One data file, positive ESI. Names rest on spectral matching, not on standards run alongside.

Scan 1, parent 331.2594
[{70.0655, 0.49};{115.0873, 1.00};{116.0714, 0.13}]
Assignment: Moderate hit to 3-hydroxylauroyl ornithine, CCCCCCCCCC(O)CC(=O)NC(CCCN)C(=O)O; C17H34N2O4 as [M+H]+. The formula is firmer than the structure. Branching and double-bond position are not determined by this spectrum. Observed at 6.9 min.
Fragment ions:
  70.0655: C4H8N+
  115.0873: C5H11N2O+
  116.0714: C5H10NO2+

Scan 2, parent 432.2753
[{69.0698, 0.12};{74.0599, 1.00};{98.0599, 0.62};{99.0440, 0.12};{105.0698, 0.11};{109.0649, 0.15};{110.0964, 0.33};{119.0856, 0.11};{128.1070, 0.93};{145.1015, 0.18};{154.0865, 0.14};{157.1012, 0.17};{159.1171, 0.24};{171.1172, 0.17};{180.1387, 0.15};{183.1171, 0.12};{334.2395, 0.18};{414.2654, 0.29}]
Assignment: The ion is C25H38NO5+. Observed at 6.9 min.
Fragment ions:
  69.0698: C5H9+
  74.0599: C3H8NO+
  98.0599: C5H8NO+
  99.0440: C5H7O2+
  105.0698: C8H9+
  109.0649: C7H9O+
  110.0964: C7H12N+
  119.0856: C9H11+
  128.1070: C7H14NO+
  145.1015: C11H13+
  154.0865: C8H12NO2+
  157.1012: C12H13+
  159.1171: C12H15+
  171.1172: C13H15+
  180.1387: C11H18NO+
  183.1171: C14H15+
  414.2654: C25H36NO4+ loss of H2O

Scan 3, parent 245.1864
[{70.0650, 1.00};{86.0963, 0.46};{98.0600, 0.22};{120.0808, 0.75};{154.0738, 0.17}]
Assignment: C12H25N2O3+; most likely C12H24N2O3 as [M+H]+. No structure assigned. Likely class: Carboxylic acids and derivatives. Observed at 6.9 min.
Candidates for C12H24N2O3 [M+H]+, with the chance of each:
  Isoleucylisoleucine, CCC(C)C(N)C(=O)NC(C(=O)O)C(C)CC: 0.08
  H-Leu-Ile-OH, CCC(C)C(NC(=O)C(N)CC(C)C)C(=O)O: 0.06
  Leucylleucine, CC(C)CC(N)C(=O)NC(CC(C)C)C(=O)O: 0.05
  H-Ile-Leu-OH, CCC(C)C(N)C(=O)NC(CC(C)C)C(=O)O: 0.04
  none of these: 0.77
Fragment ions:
  70.0650: C4H8N+
  86.0963: C5H12N+
  98.0600: C5H8NO+
  120.0808: C8H10N+

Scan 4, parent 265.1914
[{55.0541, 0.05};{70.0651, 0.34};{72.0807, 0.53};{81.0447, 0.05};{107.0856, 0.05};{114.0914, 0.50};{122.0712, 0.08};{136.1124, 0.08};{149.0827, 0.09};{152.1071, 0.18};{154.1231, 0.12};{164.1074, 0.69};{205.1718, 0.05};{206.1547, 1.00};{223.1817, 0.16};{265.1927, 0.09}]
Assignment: The ion is C15H25N2O2+. Observed at 6.8 min.
Fragment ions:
  55.0541: C4H7+
  70.0651: C4H8N+
  72.0807: C4H10N+
  81.0447: C4H5N2+
  107.0856: C8H11+
  114.0914: C6H12NO+
  136.1124: C9H14N+
  152.1071: C9H14NO+
  154.1231: C9H16NO+
  164.1074: C10H14NO+
  206.1547: C13H20NO+ loss of C2H5NO
  265.1927: C15H25N2O2+ (precursor)

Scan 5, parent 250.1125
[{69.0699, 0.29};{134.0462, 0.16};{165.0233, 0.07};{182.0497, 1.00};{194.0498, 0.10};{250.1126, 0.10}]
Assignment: The ion is C11H16N5S+. Likely class: Imidazopyrimidines. Observed at 6.9 min.
Fragment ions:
  69.0699: C5H9+
  134.0462: C5H4N5+
  165.0233: C6H5N4S+ loss of C5H11N
  182.0497: C6H8N5S+ loss of C5H8
  194.0498: C7H8N5S+ loss of C4H8
  250.1126: C11H16N5S+ (precursor)

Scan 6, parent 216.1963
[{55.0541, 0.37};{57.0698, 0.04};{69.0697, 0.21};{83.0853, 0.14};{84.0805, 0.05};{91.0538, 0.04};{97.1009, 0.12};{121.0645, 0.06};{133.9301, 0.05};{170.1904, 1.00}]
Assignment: C12H26NO2+; most likely C12H25NO2 as [M+H]+. No structure assigned. Likely class: Carboxylic acids and derivatives. Observed at 7.1 min.
Candidates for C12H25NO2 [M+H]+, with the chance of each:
  2-aminododecanoic acid, CCCCCCCCCCC(N)C(=O)O: 0.46
  CC(C)CCCCCCCC(N)C(=O)O (in silico): 0.08
  none of these: 0.46
Fragment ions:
  55.0541: C4H7+
  57.0698: C4H9+
  69.0697: C5H9+
  83.0853: C6H11+
  84.0805: C5H10N+
  91.0538: C7H7+
  97.1009: C7H13+
  170.1904: C11H24N+ loss of CH2O2

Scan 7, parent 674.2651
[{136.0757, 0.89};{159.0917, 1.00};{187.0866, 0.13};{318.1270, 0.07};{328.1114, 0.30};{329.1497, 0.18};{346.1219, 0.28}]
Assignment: The ion is C35H40N5O7S+. Likely class: Polypeptides. Observed at 7.1 min.
Fragment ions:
  136.0757: C8H10NO+
  159.0917: C10H11N2+
  187.0866: C11H11N2O+

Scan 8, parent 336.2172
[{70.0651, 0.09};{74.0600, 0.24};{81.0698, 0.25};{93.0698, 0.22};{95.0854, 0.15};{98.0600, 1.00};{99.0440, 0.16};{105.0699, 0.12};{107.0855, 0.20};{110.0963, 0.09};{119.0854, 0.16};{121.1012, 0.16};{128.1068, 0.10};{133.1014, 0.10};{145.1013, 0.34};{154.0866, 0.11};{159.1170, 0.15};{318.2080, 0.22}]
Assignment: C19H30NO4+; most likely C19H29NO4 as [M+H]+. No structure assigned. Observed at 6.8 min.
Fragment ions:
  70.0651: C4H8N+
  74.0600: C3H8NO+
  81.0698: C6H9+
  93.0698: C7H9+
  95.0854: C7H11+
  98.0600: C5H8NO+
  99.0440: C5H7O2+
  105.0699: C8H9+
  107.0855: C8H11+
  110.0963: C7H12N+
  119.0854: C9H11+
  121.1012: C9H13+
  128.1068: C7H14NO+
  133.1014: C10H13+
  145.1013: C11H13+
  154.0866: C8H12NO2+
  159.1170: C12H15+
  318.2080: C19H28NO3+ loss of H2O

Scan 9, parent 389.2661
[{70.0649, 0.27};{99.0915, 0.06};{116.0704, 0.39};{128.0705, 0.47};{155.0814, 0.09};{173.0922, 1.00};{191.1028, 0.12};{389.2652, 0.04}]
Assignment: C19H37N2O6+; most likely C19H36N2O6 as [M+H]+. No structure assigned. Likely class: Carboxylic acids and derivatives. Observed at 7.1 min.
Fragment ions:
  70.0649: C4H8N+
  99.0915: C5H11N2+
  116.0704: C5H10NO2+
  128.0705: C6H10NO2+
  155.0814: C7H11N2O2+
  173.0922: C7H13N2O3+
  191.1028: C7H15N2O4+
  389.2652: C19H37N2O6+ (precursor)

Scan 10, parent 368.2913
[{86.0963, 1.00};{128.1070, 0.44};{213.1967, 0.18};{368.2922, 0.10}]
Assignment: C20H38N3O3+; most likely C20H37N3O3 as [M+H]+. No structure assigned. Observed at 6.8 min.
Candidates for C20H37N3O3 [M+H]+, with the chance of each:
  CC(=O)NC(CC(C)C)C(=O)NC(CC(C)C)C(=O)NC1CCCCC1 (in silico): 0.12
  none of these: 0.88
Fragment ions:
  86.0963: C5H12N+
  128.1070: C7H14NO+
  213.1967: C12H25N2O+
  368.2922: C20H38N3O3+ (precursor)

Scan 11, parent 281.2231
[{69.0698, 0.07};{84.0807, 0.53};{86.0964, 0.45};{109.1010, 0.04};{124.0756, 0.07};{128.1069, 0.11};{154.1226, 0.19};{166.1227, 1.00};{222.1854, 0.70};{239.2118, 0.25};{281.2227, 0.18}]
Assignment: The ion is C16H29N2O2+. Observed at 6.8 min.
Fragment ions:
  69.0698: C5H9+
  84.0807: C5H10N+
  86.0964: C5H12N+
  109.1010: C8H13+
  124.0756: C7H10NO+
  128.1069: C7H14NO+
  154.1226: C9H16NO+
  166.1227: C10H16NO+
  222.1854: C14H24NO+ loss of C2H5NO
  239.2118: C14H27N2O+ loss of C2H2O
  281.2227: C16H29N2O2+ (precursor)

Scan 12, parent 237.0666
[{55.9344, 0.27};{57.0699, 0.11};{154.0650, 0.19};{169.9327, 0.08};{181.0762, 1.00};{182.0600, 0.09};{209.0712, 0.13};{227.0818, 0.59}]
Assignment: The ion is C14H9N2O2+. Observed at 7.0 min.
Fragment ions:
  154.0650: C11H8N+ loss of C3HNO2
  181.0762: C12H9N2+ loss of C2O2
  182.0600: C12H8NO+ loss of C2HNO
  209.0712: C13H9N2O+ loss of CO

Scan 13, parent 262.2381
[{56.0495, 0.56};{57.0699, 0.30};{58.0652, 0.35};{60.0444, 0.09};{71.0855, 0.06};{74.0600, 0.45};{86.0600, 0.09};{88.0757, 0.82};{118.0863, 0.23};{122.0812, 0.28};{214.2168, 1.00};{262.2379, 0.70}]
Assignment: The ion is C14H32NO3+. Observed at 7.1 min.
Fragment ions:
  56.0495: C3H6N+
  57.0699: C4H9+
  58.0652: C3H8N+
  60.0444: C2H6NO+
  71.0855: C5H11+
  74.0600: C3H8NO+
  86.0600: C4H8NO+
  88.0757: C4H10NO+
  118.0863: C5H12NO2+
  122.0812: C4H12NO3+
  214.2168: C13H28NO+ loss of CH4O2
  262.2379: C14H32NO3+ (precursor)

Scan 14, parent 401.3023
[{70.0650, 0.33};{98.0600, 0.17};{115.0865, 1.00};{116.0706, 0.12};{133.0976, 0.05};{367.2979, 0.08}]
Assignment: C21H41N2O5+; most likely C21H40N2O5 as [M+H]+. No structure assigned. Observed at 7.1 min.
Fragment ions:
  70.0650: C4H8N+
  98.0600: C5H8NO+
  115.0865: C5H11N2O+
  116.0706: C5H10NO2+
  133.0976: C5H13N2O2+

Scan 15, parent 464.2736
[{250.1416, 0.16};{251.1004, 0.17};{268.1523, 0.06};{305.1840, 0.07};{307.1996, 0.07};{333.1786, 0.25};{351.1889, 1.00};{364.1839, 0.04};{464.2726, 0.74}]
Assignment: C22H39N3NaO6+; most likely C22H39N3O6 as [M+Na]+. No structure assigned. Likely class: Carboxylic acids and derivatives. Observed at 6.8 min.
Fragment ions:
  250.1416: C12H21NNaO3+
  251.1004: C10H16N2NaO4+
  268.1523: C12H23NNaO4+
  305.1840: C15H26N2NaO3+
  307.1996: C15H28N2NaO3+
  333.1786: C16H26N2NaO4+
  351.1889: C16H28N2NaO5+
  364.1839: C16H27N3NaO5+
  464.2726: C22H39N3NaO6+ (precursor)

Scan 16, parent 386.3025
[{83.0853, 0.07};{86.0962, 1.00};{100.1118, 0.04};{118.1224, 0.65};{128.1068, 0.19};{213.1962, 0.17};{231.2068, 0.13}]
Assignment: C20H40N3O4+; most likely C20H39N3O4 as [M+H]+. No structure assigned. Observed at 6.8 min.
Candidates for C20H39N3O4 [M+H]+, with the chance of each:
  CCCCC(CO)NC(=O)C(CC(C)C)NC(=O)C(CC(C)C)NC(C)=O: 0.08
  CC(=O)NC(CC(C)C)C(=O)NC(CC(C)C)C(=O)NC(CO)CC(C)C (in silico): 0.03
  none of these: 0.89
Fragment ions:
  83.0853: C6H11+
  86.0962: C5H12N+
  100.1118: C6H14N+
  118.1224: C6H16NO+
  128.1068: C7H14NO+
  213.1962: C12H25N2O+
  231.2068: C12H27N2O2+

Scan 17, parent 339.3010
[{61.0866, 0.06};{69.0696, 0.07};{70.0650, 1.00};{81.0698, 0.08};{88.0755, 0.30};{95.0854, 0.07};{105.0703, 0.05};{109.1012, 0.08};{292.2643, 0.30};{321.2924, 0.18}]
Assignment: Best ion formula, uncertain: C20H39N2O2+. Observed at 6.9 min.
Fragment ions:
  69.0696: C5H9+
  70.0650: C4H8N+
  81.0698: C6H9+
  88.0755: C4H10NO+
  95.0854: C7H11+
  105.0703: C8H9+
  109.1012: C8H13+
  292.2643: C19H34NO+ loss of CH5NO

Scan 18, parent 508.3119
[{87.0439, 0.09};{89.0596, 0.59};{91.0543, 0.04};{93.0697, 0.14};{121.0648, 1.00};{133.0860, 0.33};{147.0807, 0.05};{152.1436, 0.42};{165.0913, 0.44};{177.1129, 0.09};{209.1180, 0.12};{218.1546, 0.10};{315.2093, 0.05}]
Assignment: The ion is C24H46NO10+. Likely class: Phenol ethers. Observed at 6.8 min.
Fragment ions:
  87.0439: C4H7O2+
  89.0596: C4H9O2+
  91.0543: C7H7+
  93.0697: C7H9+
  121.0648: C8H9O+
  133.0860: C6H13O3+
  147.0807: C10H11O+
  152.1436: C10H18N+
  165.0913: C10H13O2+
  177.1129: C8H17O4+
  209.1180: C12H17O3+
  218.1546: C14H20NO+

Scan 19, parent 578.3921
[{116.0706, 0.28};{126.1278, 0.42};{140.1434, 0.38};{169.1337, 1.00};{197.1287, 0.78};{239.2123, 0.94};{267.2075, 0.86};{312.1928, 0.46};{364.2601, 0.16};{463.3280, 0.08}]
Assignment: C30H52N5O6+; most likely C30H51N5O6 as [M+H]+. No structure assigned. Likely class: Polypeptides. Observed at 7.1 min.
Fragment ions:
  116.0706: C5H10NO2+
  126.1278: C8H16N+
  140.1434: C9H18N+
  169.1337: C9H17N2O+
  197.1287: C10H17N2O2+
  239.2123: C14H27N2O+
  267.2075: C15H27N2O2+
  312.1928: C15H26N3O4+
  364.2601: C20H34N3O3+
  463.3280: C25H43N4O4+

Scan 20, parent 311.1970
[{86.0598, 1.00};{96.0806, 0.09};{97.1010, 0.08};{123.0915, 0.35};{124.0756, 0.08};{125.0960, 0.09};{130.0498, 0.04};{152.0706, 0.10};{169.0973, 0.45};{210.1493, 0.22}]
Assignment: Best ion formula, uncertain: C16H27N2O4+. Likely class: Carboxylic acids and derivatives. Observed at 6.8 min.
Fragment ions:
  86.0598: C4H8NO+
  96.0806: C6H10N+
  97.1010: C7H13+
  123.0915: C7H11N2+
  124.0756: C7H10NO+
  130.0498: C5H8NO3+
  152.0706: C8H10NO2+
  169.0973: C8H13N2O2+
  210.1493: C12H20NO2+

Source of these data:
Organism: Burkholderia
Acquired on: Orbitrap ID-X
Study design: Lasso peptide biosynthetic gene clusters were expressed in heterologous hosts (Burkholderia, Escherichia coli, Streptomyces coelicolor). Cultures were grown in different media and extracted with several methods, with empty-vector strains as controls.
Extract: butanol
Method: Orbitrap ID-X LC-MS/MS
Medium: M20
Data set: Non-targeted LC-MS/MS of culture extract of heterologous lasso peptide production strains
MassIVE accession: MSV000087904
